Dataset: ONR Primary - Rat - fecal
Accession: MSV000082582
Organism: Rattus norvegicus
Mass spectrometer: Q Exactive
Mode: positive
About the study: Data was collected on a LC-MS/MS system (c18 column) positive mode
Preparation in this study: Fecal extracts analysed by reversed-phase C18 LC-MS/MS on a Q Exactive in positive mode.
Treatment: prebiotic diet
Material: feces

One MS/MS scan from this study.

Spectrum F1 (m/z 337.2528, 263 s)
66.0300 48
69.9222 46
81.0702 87 C6H9+
107.0854 58 C8H11+
119.0857 85 C9H11+
146.0873 46
209.1325 373 C16H17+
216.0186 48
227.1436 94 C16H19O+
296.8139 56
319.2413 411 C24H31+ (H2O lost)
337.2523 999 C24H33O+ precursor

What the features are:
F1 (337.2528): Tentative composition C24H33O+.
